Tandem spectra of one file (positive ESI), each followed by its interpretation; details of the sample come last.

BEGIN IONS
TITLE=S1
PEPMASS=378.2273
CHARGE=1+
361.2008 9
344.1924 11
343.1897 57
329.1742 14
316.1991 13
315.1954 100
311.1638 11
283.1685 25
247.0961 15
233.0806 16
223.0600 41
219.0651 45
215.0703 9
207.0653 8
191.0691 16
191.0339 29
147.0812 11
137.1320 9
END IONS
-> C21H32NO5+; most likely C21H28O5 as [M+NH4]+. No structure assigned. Retention time: 4.1 min.
Peak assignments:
  m/z 361.2008 C21H29O5+ (NH3 lost)
  m/z 343.1897 C21H27O4+ (H2O + NH3 lost)
  m/z 329.1742 C20H25O4+ (CH7NO lost)
  m/z 315.1954 C20H27O3+ (CH5NO2 lost)
  m/z 311.1638 C20H23O3+ (CH9NO2 lost)
  m/z 283.1685 C19H23O2+ (C2H9NO3 lost)
  m/z 247.0961 C14H15O4+ (C7H17NO lost)
  m/z 233.0806 C13H13O4+ (C8H19NO lost)
  m/z 223.0600 C11H11O5+ (C10H21N lost)
  m/z 219.0651 C12H11O4+ (C9H21NO lost)
  m/z 207.0653 C11H11O4+ (C10H21NO lost)
  m/z 191.0339 C10H7O4+ (C11H25NO lost)
  m/z 147.0812 C10H11O+
  m/z 137.1320 C10H17+

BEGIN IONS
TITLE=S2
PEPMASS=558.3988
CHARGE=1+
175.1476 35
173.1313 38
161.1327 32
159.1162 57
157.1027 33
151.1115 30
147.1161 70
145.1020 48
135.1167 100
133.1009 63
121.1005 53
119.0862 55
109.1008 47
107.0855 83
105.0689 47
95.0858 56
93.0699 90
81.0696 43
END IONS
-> C30H56NO8+; most likely C30H52O8 as [M+NH4]+. No structure assigned. Retention time: 5.2 min.
Peak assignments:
  m/z 151.1115 C10H15O+
  m/z 145.1020 C11H13+
  m/z 119.0862 C9H11+
  m/z 109.1008 C8H13+
  m/z 107.0855 C8H11+
  m/z 105.0689 C8H9+
  m/z 95.0858 C7H11+
  m/z 93.0699 C7H9+
  m/z 81.0696 C6H9+

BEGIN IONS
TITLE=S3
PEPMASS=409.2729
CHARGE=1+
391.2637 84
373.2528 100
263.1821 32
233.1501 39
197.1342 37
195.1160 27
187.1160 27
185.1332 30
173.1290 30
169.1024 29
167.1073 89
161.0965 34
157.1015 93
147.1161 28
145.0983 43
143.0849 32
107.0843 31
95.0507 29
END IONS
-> The ion is C27H37O3+. Retention time: 6.0 min.
Peak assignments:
  m/z 391.2637 C27H35O2+ (H2O lost)
  m/z 373.2528 C27H33O+ (2 H2O lost)
  m/z 195.1160 C15H15+
  m/z 185.1332 C14H17+
  m/z 167.1073 C10H15O2+
  m/z 161.0965 C11H13O+
  m/z 157.1015 C12H13+
  m/z 143.0849 C11H11+

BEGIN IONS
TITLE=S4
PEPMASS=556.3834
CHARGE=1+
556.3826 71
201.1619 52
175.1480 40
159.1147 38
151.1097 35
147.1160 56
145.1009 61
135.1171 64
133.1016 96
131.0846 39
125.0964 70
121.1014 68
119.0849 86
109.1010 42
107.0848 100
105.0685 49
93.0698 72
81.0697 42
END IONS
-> C30H54NO8+; most likely C30H50O8 as [M+NH4]+. No structure assigned. Class: Prenol lipids. Retention time: 7.1 min.
Peak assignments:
  m/z 556.3826 C30H54NO8+ precursor
  m/z 145.1009 C11H13+
  m/z 131.0846 C10H11+
  m/z 125.0964 C8H13O+
  m/z 119.0849 C9H11+
  m/z 109.1010 C8H13+
  m/z 107.0848 C8H11+
  m/z 93.0698 C7H9+
  m/z 81.0697 C6H9+

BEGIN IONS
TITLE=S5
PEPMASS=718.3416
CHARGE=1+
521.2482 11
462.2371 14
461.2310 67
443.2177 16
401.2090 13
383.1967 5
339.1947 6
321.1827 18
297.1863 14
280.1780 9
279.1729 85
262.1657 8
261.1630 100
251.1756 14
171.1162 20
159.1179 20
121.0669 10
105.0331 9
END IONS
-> C37H52NO13+; most likely C37H48O13 as [M+NH4]+. No structure assigned. Class: Prenol lipids. Retention time: 6.4 min.
Peak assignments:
  m/z 521.2482 C23H39NO12+•
  m/z 461.2310 C29H33O5+
  m/z 339.1947 C22H27O3+
  m/z 261.1630 C20H21+
  m/z 171.1162 C13H15+
  m/z 105.0331 C7H5O+

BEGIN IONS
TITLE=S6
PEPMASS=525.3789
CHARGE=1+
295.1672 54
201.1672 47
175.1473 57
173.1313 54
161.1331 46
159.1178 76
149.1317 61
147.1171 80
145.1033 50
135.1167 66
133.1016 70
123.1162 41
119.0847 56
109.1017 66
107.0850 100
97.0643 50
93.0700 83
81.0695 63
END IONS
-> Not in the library, but it fragments like Gymnemagenin (CC1(C)CC2C3=CCC4C5(C)CCC(O)C(C)(CO)C5CCC4(C)C3(C)CC(O)C2(CO)C(O)C1O) offset by +18.0106 = +H2O. That gives C30H53O7+. The formula is firmer than the structure. Retention time: 5.4 min.
Peak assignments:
  m/z 119.0847 C9H11+
  m/z 109.1017 C8H13+
  m/z 107.0850 C8H11+
  m/z 97.0643 C6H9O+
  m/z 93.0700 C7H9+
  m/z 81.0695 C6H9+

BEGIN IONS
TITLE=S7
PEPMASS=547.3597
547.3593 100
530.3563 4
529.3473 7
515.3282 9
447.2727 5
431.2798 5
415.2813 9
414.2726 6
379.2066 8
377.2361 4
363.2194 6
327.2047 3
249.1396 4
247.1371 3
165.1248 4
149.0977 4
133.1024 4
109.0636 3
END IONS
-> Not annotated. Retention time: 6.0 min.

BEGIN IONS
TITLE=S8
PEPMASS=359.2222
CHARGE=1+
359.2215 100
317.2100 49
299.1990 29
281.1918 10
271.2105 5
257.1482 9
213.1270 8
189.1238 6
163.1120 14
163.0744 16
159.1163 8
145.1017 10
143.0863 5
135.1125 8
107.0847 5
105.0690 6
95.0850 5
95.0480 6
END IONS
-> The ion is C22H31O4+. Retention time: 4.9 min.
Peak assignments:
  m/z 359.2215 C22H31O4+ precursor
  m/z 317.2100 C20H29O3+ (C2H2O lost)
  m/z 213.1270 C15H17O+ (C7H14O3 lost)
  m/z 163.1120 C11H15O+ (C11H16O3 lost)
  m/z 163.0744 C10H11O2+ (C12H20O2 lost)
  m/z 145.1017 C11H13+
  m/z 143.0863 C11H11+
  m/z 107.0847 C8H11+
  m/z 105.0690 C8H9+
  m/z 95.0850 C7H11+

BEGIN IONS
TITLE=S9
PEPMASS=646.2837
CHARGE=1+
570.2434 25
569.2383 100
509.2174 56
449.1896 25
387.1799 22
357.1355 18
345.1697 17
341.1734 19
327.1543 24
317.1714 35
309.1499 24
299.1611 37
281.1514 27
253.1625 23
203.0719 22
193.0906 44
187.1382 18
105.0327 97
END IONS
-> The ion is C33H44NO12+. Retention time: 4.6 min.
Peak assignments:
  m/z 569.2383 C31H37O10+ (C2H7NO2 lost)
  m/z 509.2174 C29H33O8+ (C4H11NO4 lost)
  m/z 449.1896 C19H31NO11+•
  m/z 387.1799 C22H27O6+
  m/z 345.1697 C20H25O5+
  m/z 341.1734 C21H25O4+
  m/z 309.1499 C23H19N+•
  m/z 203.0719 C15H9N+•
  m/z 105.0327 C7H5O+

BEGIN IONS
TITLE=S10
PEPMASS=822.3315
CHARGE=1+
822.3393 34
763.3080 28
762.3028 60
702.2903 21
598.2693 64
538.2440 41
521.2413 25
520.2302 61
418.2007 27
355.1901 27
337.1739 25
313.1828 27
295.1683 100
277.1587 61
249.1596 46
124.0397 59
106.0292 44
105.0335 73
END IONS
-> C43H52NO15+; most likely C43H51NO15 as [M+H]+. No structure assigned. Retention time: 6.4 min.
Peak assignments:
  m/z 822.3393 C43H52NO15+ precursor
  m/z 702.2903 C39H44NO11+ (C4H8O4 lost)
  m/z 538.2440 C30H36NO8+
  m/z 521.2413 C30H35NO7+•
  m/z 520.2302 C27H36O10+•
  m/z 418.2007 C26H28NO4+
  m/z 355.1901 C22H27O4+
  m/z 313.1828 C23H23N+•
  m/z 295.1683 C20H23O2+
  m/z 277.1587 C20H21O+
  m/z 124.0397 C6H6NO2+
  m/z 106.0292 C6H4NO+
  m/z 105.0335 C7H5O+

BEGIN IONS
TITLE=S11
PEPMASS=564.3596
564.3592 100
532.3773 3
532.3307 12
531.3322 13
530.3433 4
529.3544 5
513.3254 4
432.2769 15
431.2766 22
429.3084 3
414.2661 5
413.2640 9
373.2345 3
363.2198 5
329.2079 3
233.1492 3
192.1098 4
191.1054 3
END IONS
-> No confident match or formula. Retention time: 5.0 min.

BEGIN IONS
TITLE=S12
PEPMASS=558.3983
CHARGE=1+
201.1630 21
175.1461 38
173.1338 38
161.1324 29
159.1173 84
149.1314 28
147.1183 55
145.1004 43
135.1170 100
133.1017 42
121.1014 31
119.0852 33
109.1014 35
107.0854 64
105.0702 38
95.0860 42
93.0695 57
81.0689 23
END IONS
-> C30H56NO8+; most likely C30H52O8 as [M+NH4]+. No structure assigned. Retention time: 4.6 min.
Peak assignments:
  m/z 201.1630 C15H21+
  m/z 145.1004 C11H13+
  m/z 119.0852 C9H11+
  m/z 109.1014 C8H13+
  m/z 107.0854 C8H11+
  m/z 105.0702 C8H9+
  m/z 95.0860 C7H11+
  m/z 93.0695 C7H9+
  m/z 81.0689 C6H9+

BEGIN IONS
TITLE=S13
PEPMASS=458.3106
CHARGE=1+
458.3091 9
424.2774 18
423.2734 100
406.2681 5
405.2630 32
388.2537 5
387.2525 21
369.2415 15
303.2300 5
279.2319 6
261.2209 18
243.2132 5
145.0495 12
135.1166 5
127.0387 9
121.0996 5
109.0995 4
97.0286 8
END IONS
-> C24H44NO7+; most likely C24H40O7 as [M+NH4]+. No structure assigned. Retention time: 6.1 min.
Peak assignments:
  m/z 458.3091 C24H44NO7+ precursor
  m/z 423.2734 C24H39O6+ (H2O + NH3 lost)
  m/z 405.2630 C24H37O5+ (2 H2O + NH3 lost)
  m/z 387.2525 C24H35O4+ (H9NO3 lost)
  m/z 369.2415 C24H33O3+ (H11NO4 lost)
  m/z 279.2319 C18H31O2+ (C6H13NO5 lost)
  m/z 261.2209 C18H29O+ (C6H15NO6 lost)
  m/z 145.0495 C6H9O4+
  m/z 127.0387 C6H7O3+
  m/z 97.0286 C5H5O2+

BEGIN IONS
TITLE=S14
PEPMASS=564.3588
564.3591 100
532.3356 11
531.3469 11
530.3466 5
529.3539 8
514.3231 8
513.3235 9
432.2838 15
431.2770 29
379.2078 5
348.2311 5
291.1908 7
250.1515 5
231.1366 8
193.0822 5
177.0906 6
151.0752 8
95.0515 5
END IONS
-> No annotation. Retention time: 5.2 min.

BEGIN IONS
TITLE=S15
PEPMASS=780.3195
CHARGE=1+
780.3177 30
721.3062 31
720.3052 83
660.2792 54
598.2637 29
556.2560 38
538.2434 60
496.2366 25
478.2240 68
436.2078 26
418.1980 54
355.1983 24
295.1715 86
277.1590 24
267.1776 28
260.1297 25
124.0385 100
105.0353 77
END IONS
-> C41H50NO14+; most likely C41H49NO14 as [M+H]+. No structure assigned. Retention time: 5.1 min.
Peak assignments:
  m/z 780.3177 C41H50NO14+ precursor
  m/z 660.2792 C37H42NO10+ (C4H8O4 lost)
  m/z 598.2637 C32H40NO10+ (C9H10O4 lost)
  m/z 556.2560 C30H38NO9+
  m/z 538.2434 C30H36NO8+
  m/z 496.2366 C21H38NO12+
  m/z 478.2240 C28H32NO6+
  m/z 436.2078 C23H32O8+•
  m/z 418.1980 C23H30O7+•
  m/z 355.1983 C18H29NO6+•
  m/z 277.1590 C20H21O+
  m/z 124.0385 C6H6NO2+

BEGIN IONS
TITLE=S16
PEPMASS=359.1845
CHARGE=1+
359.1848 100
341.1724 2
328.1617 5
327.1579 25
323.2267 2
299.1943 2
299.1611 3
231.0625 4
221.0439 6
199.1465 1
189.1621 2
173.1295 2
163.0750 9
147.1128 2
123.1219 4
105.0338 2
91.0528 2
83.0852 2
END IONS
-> The ion is C21H27O5+. Retention time: 4.6 min.
Peak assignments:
  m/z 359.1848 C21H27O5+ precursor
  m/z 327.1579 C20H23O4+ (CH4O lost)
  m/z 221.0439 C11H9O5+ (C10H18 lost)
  m/z 163.0750 C10H11O2+ (C11H16O3 lost)
  m/z 105.0338 C7H5O+
  m/z 83.0852 C6H11+

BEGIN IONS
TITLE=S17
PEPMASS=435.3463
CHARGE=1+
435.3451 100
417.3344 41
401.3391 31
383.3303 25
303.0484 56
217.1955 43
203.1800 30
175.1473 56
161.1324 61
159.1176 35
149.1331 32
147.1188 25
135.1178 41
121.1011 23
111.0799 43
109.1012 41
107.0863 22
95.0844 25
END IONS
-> The ion is C27H47O4+. Retention time: 6.8 min.
Peak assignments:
  m/z 435.3451 C27H47O4+ precursor
  m/z 417.3344 C27H45O3+ (H2O lost)
  m/z 217.1955 C16H25+
  m/z 111.0799 C7H11O+
  m/z 109.1012 C8H13+
  m/z 107.0863 C8H11+

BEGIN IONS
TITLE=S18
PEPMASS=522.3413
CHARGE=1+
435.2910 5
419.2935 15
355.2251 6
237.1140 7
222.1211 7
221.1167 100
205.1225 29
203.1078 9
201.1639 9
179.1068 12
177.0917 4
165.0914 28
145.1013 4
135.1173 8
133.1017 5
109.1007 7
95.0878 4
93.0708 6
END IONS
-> C29H48NO7+; most likely C29H44O7 as [M+NH4]+. No structure assigned. Retention time: 6.0 min.
Peak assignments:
  m/z 221.1167 C13H17O3+
  m/z 205.1225 C13H17O2+
  m/z 201.1639 C15H21+
  m/z 179.1068 C11H15O2+
  m/z 177.0917 C11H13O2+
  m/z 165.0914 C10H13O2+
  m/z 145.1013 C11H13+
  m/z 109.1007 C8H13+
  m/z 93.0708 C7H9+

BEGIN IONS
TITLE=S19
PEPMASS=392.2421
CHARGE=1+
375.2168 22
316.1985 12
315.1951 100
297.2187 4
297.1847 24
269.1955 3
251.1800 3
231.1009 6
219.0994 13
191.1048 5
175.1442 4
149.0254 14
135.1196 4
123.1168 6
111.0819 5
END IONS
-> C22H34NO5+; most likely C22H30O5 as [M+NH4]+. No structure assigned. Retention time: 4.5 min.
Peak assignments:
  m/z 375.2168 C22H31O5+ (NH3 lost)
  m/z 315.1951 C20H27O3+ (C2H7NO2 lost)
  m/z 297.1847 C20H25O2+ (C2H9NO3 lost)
  m/z 231.1009 C14H15O3+ (C8H19NO2 lost)

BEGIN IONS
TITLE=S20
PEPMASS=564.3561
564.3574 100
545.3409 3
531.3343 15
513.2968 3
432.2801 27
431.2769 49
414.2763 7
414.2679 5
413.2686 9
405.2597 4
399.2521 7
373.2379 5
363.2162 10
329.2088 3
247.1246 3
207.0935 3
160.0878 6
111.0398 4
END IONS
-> No annotation. Retention time: 4.7 min.

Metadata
Source given for the study: eudicotyledons
Acquired on: Maxis II q-TOF
Preparation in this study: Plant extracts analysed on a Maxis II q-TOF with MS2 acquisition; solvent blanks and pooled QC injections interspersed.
Dataset: Various plant parts
Keywords: Euphorbia, LC-MS
Accession: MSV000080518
